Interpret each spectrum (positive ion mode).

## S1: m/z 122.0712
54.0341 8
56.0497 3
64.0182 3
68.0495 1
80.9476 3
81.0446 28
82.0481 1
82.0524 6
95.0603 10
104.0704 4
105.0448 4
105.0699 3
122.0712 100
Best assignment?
Composition C6H8N3+; not identified further. Retention time: 9.6 min.
Fragment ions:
  54.0341 C3H4N+ (loss of C3H4N2)
  56.0497 C3H6N+ (loss of C3H2N2)
  64.0182 C4H2N+ (loss of C2H6N2)
  68.0495 C4H6N+ (loss of C2H2N2)
  81.0446 C4H5N2+ (loss of C2H3N)
  95.0603 C5H7N2+ (loss of HCN)
  105.0448 C6H5N2+ (loss of NH3)
  122.0712 C6H8N3+ (precursor)

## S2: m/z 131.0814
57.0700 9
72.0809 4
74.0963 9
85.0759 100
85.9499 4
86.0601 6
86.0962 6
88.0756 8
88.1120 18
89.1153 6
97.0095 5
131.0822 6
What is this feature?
Ion C5H11N2O2+, likely [M+H]+ of C5H10N2O2; structure open. Likely class: Carboxylic acids and derivatives. Retention time: 9.3 min.
Structure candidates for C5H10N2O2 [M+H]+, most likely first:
  9% O=C(O)C1CCCNN1
  4% 5-methylpyrazolidine-3-carboxylic acid, CC1CC(C(=O)O)NN1
  3% piperazine-2-carboxylic acid, O=C(O)C1CNCCN1
  84% not listed
Fragment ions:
  57.0700 C4H9+ (loss of CH2N2O2)
  72.0809 C4H10N+ (loss of CHNO2)
  85.0759 C4H9N2+ (loss of CH2O2)
  86.0601 C4H8NO+ (loss of CH3NO)
  88.0756 C4H10NO+ (loss of HNCO)
  131.0822 C5H11N2O2+ (precursor)

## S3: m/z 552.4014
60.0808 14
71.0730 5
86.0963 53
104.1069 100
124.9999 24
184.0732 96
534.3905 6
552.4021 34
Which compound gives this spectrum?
lysophosphatidylcholine; LPC 20:0; C28H58NO7P; [M+H]+. Retention time: 8.8 min.
Fragment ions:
  60.0808 C3H10N+
  86.0963 C5H12N+
  104.1069 C5H14NO+
  124.9999 C2H6O4P+
  184.0732 C5H15NO4P+
  534.3905 C28H57NO6P+ (loss of H2O)
  552.4021 C28H59NO7P+ (precursor)

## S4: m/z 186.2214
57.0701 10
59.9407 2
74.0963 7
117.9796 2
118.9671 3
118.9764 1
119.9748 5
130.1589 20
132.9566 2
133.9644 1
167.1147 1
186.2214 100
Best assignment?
Composition C12H28N+; not identified further. Likely class: Organonitrogen compounds. Retention time: 9.0 min.
Fragment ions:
  57.0701 C4H9+
  74.0963 C4H12N+
  130.1589 C8H20N+ (loss of C4H8)
  186.2214 C12H28N+ (precursor)

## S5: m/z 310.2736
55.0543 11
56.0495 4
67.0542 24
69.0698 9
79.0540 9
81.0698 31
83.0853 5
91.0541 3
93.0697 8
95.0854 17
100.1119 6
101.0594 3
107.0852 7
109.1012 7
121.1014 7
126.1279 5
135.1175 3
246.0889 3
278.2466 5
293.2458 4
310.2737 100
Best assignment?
Composition C19H36NO2+; not identified further. Retention time: 9.4 min.
Fragment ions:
  55.0543 C4H7+
  56.0495 C3H6N+
  67.0542 C5H7+
  69.0698 C5H9+
  79.0540 C6H7+
  81.0698 C6H9+
  83.0853 C6H11+
  91.0541 C7H7+
  93.0697 C7H9+
  95.0854 C7H11+
  100.1119 C6H14N+
  101.0594 C5H9O2+
  107.0852 C8H11+
  109.1012 C8H13+
  121.1014 C9H13+
  126.1279 C8H16N+
  135.1175 C10H15+
  278.2466 C18H32NO+ (loss of CH4O)
  310.2737 C19H36NO2+ (precursor)

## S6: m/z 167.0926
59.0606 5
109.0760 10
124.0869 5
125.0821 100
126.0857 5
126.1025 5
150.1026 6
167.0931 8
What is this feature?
Ion C7H11N4O+, likely [M+H]+ of C7H10N4O; structure open. Likely class: Organonitrogen compounds. Retention time: 9.3 min.
Structure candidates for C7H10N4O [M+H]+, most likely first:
  6% CC(=O)Nc1nc(C)nc(C)n1 (in silico)
  5% CC(=O)Nc1nnc(C)c(C)n1 (in silico)
  4% N-[6-(methylamino)pyrimidin-4-yl]acetamide, CNc1cc(NC(C)=O)ncn1
  85% not listed
Fragment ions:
  59.0606 C2H7N2+
  109.0760 C6H9N2+ (loss of CH2N2O)
  124.0869 C6H10N3+ (loss of HNCO)
  125.0821 C5H9N4+ (loss of C2H2O)
  167.0931 C7H11N4O+ (precursor)

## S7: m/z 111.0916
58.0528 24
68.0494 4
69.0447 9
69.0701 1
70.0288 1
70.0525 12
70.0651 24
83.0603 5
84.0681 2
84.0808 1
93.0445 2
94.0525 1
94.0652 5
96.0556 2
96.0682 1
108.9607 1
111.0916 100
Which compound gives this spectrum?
Composition C6H11N2+; not identified further. Retention time: 9.2 min.
Fragment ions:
  68.0494 C4H6N+ (loss of C2H5N)
  69.0447 C3H5N2+ (loss of C3H6)
  69.0701 C5H9+ (loss of CH2N2)
  70.0651 C4H8N+ (loss of C2H3N)
  83.0603 C4H7N2+ (loss of C2H4)
  84.0808 C5H10N+ (loss of HCN)
  94.0652 C6H8N+ (loss of NH3)
  111.0916 C6H11N2+ (precursor)

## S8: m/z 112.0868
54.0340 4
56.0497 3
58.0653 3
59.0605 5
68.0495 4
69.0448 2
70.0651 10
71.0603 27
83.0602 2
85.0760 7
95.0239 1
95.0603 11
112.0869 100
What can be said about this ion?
Composition C5H10N3+; not identified further. Retention time: 9.5 min.
Fragment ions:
  54.0340 C3H4N+ (loss of C2H6N2)
  56.0497 C3H6N+ (loss of C2H4N2)
  58.0653 C3H8N+ (loss of C2H2N2)
  59.0605 C2H7N2+ (loss of C3H3N)
  68.0495 C4H6N+ (loss of CH4N2)
  69.0448 C3H5N2+ (loss of C2H5N)
  70.0651 C4H8N+ (loss of CH2N2)
  71.0603 C3H7N2+ (loss of C2H3N)
  83.0602 C4H7N2+ (loss of CH3N)
  85.0760 C4H9N2+ (loss of HCN)
  95.0603 C5H7N2+ (loss of NH3)
  112.0869 C5H10N3+ (precursor)

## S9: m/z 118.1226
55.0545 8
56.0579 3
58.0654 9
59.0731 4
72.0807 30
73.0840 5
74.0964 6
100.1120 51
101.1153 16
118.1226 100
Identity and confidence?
Ion C6H16NO+, likely [M+H]+ of C6H15NO; structure open. Retention time: 9.1 min.
Structure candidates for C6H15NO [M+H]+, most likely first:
  38% N,N-Diethylethanolamine, CCN(CC)CCO
  7% 3-(ethylamino)butan-2-ol, CCNC(C)C(C)O
  55% not listed
Fragment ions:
  55.0545 C4H7+ (loss of C2H9NO)
  58.0654 C3H8N+ (loss of C3H8O)
  72.0807 C4H10N+ (loss of C2H6O)
  74.0964 C4H12N+ (loss of C2H4O)
  100.1120 C6H14N+ (loss of H2O)
  118.1226 C6H16NO+ (precursor)

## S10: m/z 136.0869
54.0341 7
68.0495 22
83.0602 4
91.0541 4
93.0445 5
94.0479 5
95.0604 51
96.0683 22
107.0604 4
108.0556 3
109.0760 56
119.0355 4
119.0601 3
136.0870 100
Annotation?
Composition C7H10N3+; not identified further. Retention time: 9.5 min.
Fragment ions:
  54.0341 C3H4N+ (loss of C4H6N2)
  68.0495 C4H6N+ (loss of C3H4N2)
  83.0602 C4H7N2+ (loss of C3H3N)
  93.0445 C5H5N2+ (loss of C2H5N)
  95.0604 C5H7N2+ (loss of C2H3N)
  107.0604 C6H7N2+ (loss of CH3N)
  108.0556 C5H6N3+ (loss of C2H4)
  109.0760 C6H9N2+ (loss of HCN)
  119.0601 C7H7N2+ (loss of NH3)
  136.0870 C7H10N3+ (precursor)

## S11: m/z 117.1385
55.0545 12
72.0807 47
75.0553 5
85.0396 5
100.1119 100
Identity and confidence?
Ion C6H17N2+, likely [M+H]+ of C6H16N2; structure open. Likely class: Organonitrogen compounds. Retention time: 9.5 min.
Fragment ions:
  55.0545 C4H7+ (loss of C2H10N2)
  72.0807 C4H10N+ (loss of C2H7N)
  100.1119 C6H14N+ (loss of NH3)

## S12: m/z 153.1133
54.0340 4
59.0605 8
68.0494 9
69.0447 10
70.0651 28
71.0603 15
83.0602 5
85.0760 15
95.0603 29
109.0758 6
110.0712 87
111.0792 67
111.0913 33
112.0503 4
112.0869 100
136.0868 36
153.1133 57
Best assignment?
Composition C7H13N4+; not identified further. Retention time: 9.5 min.
Fragment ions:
  54.0340 C3H4N+ (loss of C4H9N3)
  59.0605 C2H7N2+ (loss of C5H6N2)
  68.0494 C4H6N+ (loss of C3H7N3)
  69.0447 C3H5N2+ (loss of C4H8N2)
  70.0651 C4H8N+ (loss of C3H5N3)
  71.0603 C3H7N2+ (loss of C4H6N2)
  83.0602 C4H7N2+ (loss of C3H6N2)
  85.0760 C4H9N2+ (loss of C3H4N2)
  95.0603 C5H7N2+ (loss of C2H6N2)
  109.0758 C6H9N2+ (loss of CH4N2)
  110.0712 C5H8N3+ (loss of C2H5N)
  111.0913 C6H11N2+ (loss of CH2N2)
  112.0869 C5H10N3+ (loss of C2H3N)
  136.0868 C7H10N3+ (loss of NH3)
  153.1133 C7H13N4+ (precursor)

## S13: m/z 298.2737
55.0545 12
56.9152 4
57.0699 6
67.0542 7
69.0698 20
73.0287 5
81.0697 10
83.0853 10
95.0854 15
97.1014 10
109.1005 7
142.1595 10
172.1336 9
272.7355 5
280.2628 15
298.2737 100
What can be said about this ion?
Composition C18H36NO2+; not identified further. Retention time: 9.1 min.
Structure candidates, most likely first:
  37% 8-(3-octylaziridin-2-yl)octanoic acid, CCCCCCCCC1NC1CCCCCCCC(=O)O as [M+H]+
  10% 18-aminooctadec-2-enoic acid, NCCCCCCCCCCCCCCCC=CC(=O)O as [M+H]+
  4% 10-amino-9-hydroxyoctadecanoic acid, CCCCCCCCC(N)C(O)CCCCCCCC(=O)O as [M+H-H2O]+
  49% not listed
Fragment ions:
  55.0545 C4H7+
  57.0699 C4H9+
  67.0542 C5H7+
  69.0698 C5H9+
  73.0287 C3H5O2+
  81.0697 C6H9+
  83.0853 C6H11+
  95.0854 C7H11+
  97.1014 C7H13+
  109.1005 C8H13+
  142.1595 C9H20N+
  172.1336 C9H18NO2+
  280.2628 C18H34NO+ (loss of H2O)
  298.2737 C18H36NO2+ (precursor)

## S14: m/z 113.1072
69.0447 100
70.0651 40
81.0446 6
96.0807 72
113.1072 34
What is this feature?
Ion C6H13N2+, likely [M+H]+ of C6H12N2; structure open. Retention time: 9.2 min.
Structure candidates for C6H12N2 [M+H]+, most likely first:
  6% 2,4,5-trimethyl-2,3-dihydro-1H-imidazole, CC1=C(C)NC(C)N1
  6% 5,6-dimethyl-1,2,3,6-tetrahydropyrazine, CC1=NCCNC1C
  88% not listed
Fragment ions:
  69.0447 C3H5N2+ (loss of C3H8)
  70.0651 C4H8N+ (loss of C2H5N)
  96.0807 C6H10N+ (loss of NH3)
  113.1072 C6H13N2+ (precursor)

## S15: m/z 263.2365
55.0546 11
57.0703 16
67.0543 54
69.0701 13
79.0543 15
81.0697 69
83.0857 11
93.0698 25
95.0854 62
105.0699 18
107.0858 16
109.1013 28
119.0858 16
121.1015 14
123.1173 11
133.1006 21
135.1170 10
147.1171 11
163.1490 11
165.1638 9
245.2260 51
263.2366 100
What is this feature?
Composition C18H31O+; not identified further. Likely class: Fatty Acyls. Retention time: 9.4 min.
Fragment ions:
  55.0546 C4H7+
  57.0703 C4H9+
  67.0543 C5H7+
  69.0701 C5H9+
  79.0543 C6H7+
  81.0697 C6H9+
  83.0857 C6H11+
  93.0698 C7H9+
  95.0854 C7H11+
  105.0699 C8H9+
  107.0858 C8H11+
  109.1013 C8H13+
  119.0858 C9H11+
  121.1015 C9H13+
  123.1173 C9H15+
  133.1006 C10H13+
  135.1170 C10H15+
  147.1171 C11H15+
  165.1638 C12H21+ (loss of C6H10O)
  245.2260 C18H29+ (loss of H2O)
  263.2366 C18H31O+ (precursor)

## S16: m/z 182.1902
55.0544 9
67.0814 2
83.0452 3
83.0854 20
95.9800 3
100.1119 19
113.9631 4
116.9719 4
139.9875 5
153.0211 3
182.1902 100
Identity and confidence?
Composition C12H24N+; not identified further. Retention time: 9.2 min.
Fragment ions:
  55.0544 C4H7+
  83.0854 C6H11+ (loss of C6H13N)
  100.1119 C6H14N+ (loss of C6H10)
  182.1902 C12H24N+ (precursor)

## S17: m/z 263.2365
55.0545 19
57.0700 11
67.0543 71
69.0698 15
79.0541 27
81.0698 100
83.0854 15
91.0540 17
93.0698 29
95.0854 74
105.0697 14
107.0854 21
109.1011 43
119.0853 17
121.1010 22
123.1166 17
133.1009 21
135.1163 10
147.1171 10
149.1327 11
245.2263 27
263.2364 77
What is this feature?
Composition C18H31O+; not identified further. Retention time: 8.7 min.
Fragment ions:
  55.0545 C4H7+
  57.0700 C4H9+
  67.0543 C5H7+
  69.0698 C5H9+
  79.0541 C6H7+
  81.0698 C6H9+
  83.0854 C6H11+
  91.0540 C7H7+
  93.0698 C7H9+
  95.0854 C7H11+
  105.0697 C8H9+
  107.0854 C8H11+
  109.1011 C8H13+
  119.0853 C9H11+
  121.1010 C9H13+
  123.1166 C9H15+
  133.1009 C10H13+
  135.1163 C10H15+
  147.1171 C11H15+
  149.1327 C11H17+
  245.2263 C18H29+ (loss of H2O)
  263.2364 C18H31O+ (precursor)

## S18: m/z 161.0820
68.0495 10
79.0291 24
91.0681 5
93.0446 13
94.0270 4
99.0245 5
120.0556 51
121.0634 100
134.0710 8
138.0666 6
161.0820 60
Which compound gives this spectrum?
Composition C8H9N4+; not identified further. Retention time: 9.5 min.
Fragment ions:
  68.0495 C4H6N+ (loss of C4H3N3)
  79.0291 C4H3N2+ (loss of C4H6N2)
  93.0446 C5H5N2+ (loss of C3H4N2)
  120.0556 C6H6N3+ (loss of C2H3N)
  121.0634 C6H7N3+•
  134.0710 C7H8N3+ (loss of HCN)
  161.0820 C8H9N4+ (precursor)

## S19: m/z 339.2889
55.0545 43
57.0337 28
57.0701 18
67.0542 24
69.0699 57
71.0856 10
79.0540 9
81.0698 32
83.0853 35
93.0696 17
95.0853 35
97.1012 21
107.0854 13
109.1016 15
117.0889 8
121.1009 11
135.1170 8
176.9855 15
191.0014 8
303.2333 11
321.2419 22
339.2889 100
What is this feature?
Composition C21H39O3+; not identified further. Retention time: 8.7 min.
Fragment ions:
  55.0545 C4H7+
  57.0337 C3H5O+
  57.0701 C4H9+
  67.0542 C5H7+
  69.0699 C5H9+
  71.0856 C5H11+
  79.0540 C6H7+
  81.0698 C6H9+
  83.0853 C6H11+
  93.0696 C7H9+
  95.0853 C7H11+
  97.1012 C7H13+
  107.0854 C8H11+
  109.1016 C8H13+
  121.1009 C9H13+
  135.1170 C10H15+
  339.2889 C21H39O3+ (precursor)

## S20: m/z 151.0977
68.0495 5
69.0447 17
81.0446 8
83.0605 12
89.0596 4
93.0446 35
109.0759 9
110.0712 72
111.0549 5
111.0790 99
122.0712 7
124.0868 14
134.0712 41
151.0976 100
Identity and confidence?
Composition C7H11N4+; not identified further. Retention time: 9.4 min.
Fragment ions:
  68.0495 C4H6N+ (loss of C3H5N3)
  69.0447 C3H5N2+ (loss of C4H6N2)
  81.0446 C4H5N2+ (loss of C3H6N2)
  83.0605 C4H7N2+ (loss of C3H4N2)
  93.0446 C5H5N2+ (loss of C2H6N2)
  109.0759 C6H9N2+ (loss of CH2N2)
  110.0712 C5H8N3+ (loss of C2H3N)
  122.0712 C6H8N3+ (loss of CH3N)
  124.0868 C6H10N3+ (loss of HCN)
  134.0712 C7H8N3+ (loss of NH3)
  151.0976 C7H11N4+ (precursor)

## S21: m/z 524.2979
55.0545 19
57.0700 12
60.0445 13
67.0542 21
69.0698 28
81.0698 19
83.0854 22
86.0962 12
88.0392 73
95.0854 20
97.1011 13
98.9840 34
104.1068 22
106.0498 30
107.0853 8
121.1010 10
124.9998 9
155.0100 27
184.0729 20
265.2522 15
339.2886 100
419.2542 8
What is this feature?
Lipid LPS 18:1 (C24H46NO9P, [M+H]+); chains and positions are not fixed. Retention time: 8.7 min.
Fragment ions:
  55.0545 C4H7+
  57.0700 C4H9+
  60.0445 C2H6NO+
  67.0542 C5H7+
  69.0698 C5H9+
  81.0698 C6H9+
  83.0854 C6H11+
  86.0962 C5H12N+
  88.0392 C3H6NO2+
  95.0854 C7H11+
  97.1011 C7H13+
  98.9840 H4O4P+
  104.1068 C5H14NO+
  106.0498 C3H8NO3+
  107.0853 C8H11+
  121.1010 C9H13+
  124.9998 C2H6O4P+
  155.0100 C3H8O5P+
  184.0729 C5H15NO4P+
  265.2522 C18H33O+
  339.2886 C21H39O3+
  419.2542 C21H40O6P+

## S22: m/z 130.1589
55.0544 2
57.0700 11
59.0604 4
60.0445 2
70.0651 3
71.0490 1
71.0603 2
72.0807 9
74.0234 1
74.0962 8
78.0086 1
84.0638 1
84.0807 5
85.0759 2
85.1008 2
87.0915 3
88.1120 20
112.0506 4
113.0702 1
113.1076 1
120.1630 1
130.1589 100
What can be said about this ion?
Composition C8H20N+; not identified further. Likely class: Organonitrogen compounds. Retention time: 9.5 min.
Fragment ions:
  55.0544 C4H7+ (loss of C4H13N)
  57.0700 C4H9+ (loss of C4H11N)
  72.0807 C4H10N+ (loss of C4H10)
  74.0962 C4H12N+ (loss of C4H8)
  85.1008 C6H13+ (loss of C2H7N)
  88.1120 C5H14N+ (loss of C3H6)
  130.1589 C8H20N+ (precursor)

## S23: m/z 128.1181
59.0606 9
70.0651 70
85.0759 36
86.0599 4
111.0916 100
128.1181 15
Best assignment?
Ion C6H14N3+, likely [M+H]+ of C6H13N3; structure open. Retention time: 9.6 min.
Structure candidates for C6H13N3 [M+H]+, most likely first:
  23% 2-(2-methyl-4,5-dihydroimidazol-1-yl)ethanamine, CC1=NCCN1CCN
  6% (2-methyl-1,4,5,6-tetrahydropyrimidin-6-yl)methanamine, CC1=NCCC(CN)N1
  4% 2,6-dimethyl-1,4,5,6-tetrahydropyrimidin-4-amine, CC1=NC(N)CC(C)N1
  67% not listed
Fragment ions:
  59.0606 C2H7N2+ (loss of C4H7N)
  70.0651 C4H8N+ (loss of C2H6N2)
  85.0759 C4H9N2+ (loss of C2H5N)
  111.0916 C6H11N2+ (loss of NH3)
  128.1181 C6H14N3+ (precursor)

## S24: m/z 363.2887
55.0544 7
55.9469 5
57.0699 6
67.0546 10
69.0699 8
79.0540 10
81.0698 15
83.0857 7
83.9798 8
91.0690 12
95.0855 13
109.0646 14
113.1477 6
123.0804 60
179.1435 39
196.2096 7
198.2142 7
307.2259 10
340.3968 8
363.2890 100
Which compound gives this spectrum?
Composition C23H39O3+; not identified further. Likely class: Fatty Acyls. Retention time: 8.7 min.
Fragment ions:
  55.0544 C4H7+
  57.0699 C4H9+
  67.0546 C5H7+
  69.0699 C5H9+
  79.0540 C6H7+
  81.0698 C6H9+
  83.0857 C6H11+
  95.0855 C7H11+
  109.0646 C7H9O+
  123.0804 C8H11O+
  179.1435 C12H19O+
  307.2259 C19H31O3+ (loss of C4H8)
  363.2890 C23H39O3+ (precursor)

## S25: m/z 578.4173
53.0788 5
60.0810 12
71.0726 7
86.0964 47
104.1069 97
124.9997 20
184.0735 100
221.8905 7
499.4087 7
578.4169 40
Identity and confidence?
Fragments are those of a lysophosphatidylcholine. Mass fits LPC 22:1, C30H60NO7P, as [M+H]+. Retention time: 8.8 min.
Fragment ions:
  60.0810 C3H10N+
  86.0964 C5H12N+
  104.1069 C5H14NO+
  124.9997 C2H6O4P+
  184.0735 C5H15NO4P+
  578.4169 C30H61NO7P+ (precursor)

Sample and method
Organism or sample type: Mus musculus
MS platform: Q Exactive
This injection: extract: 70% methanol; genotype: wild type; material: cecum
Title: BAAT knockout mouse metabolome
MassIVE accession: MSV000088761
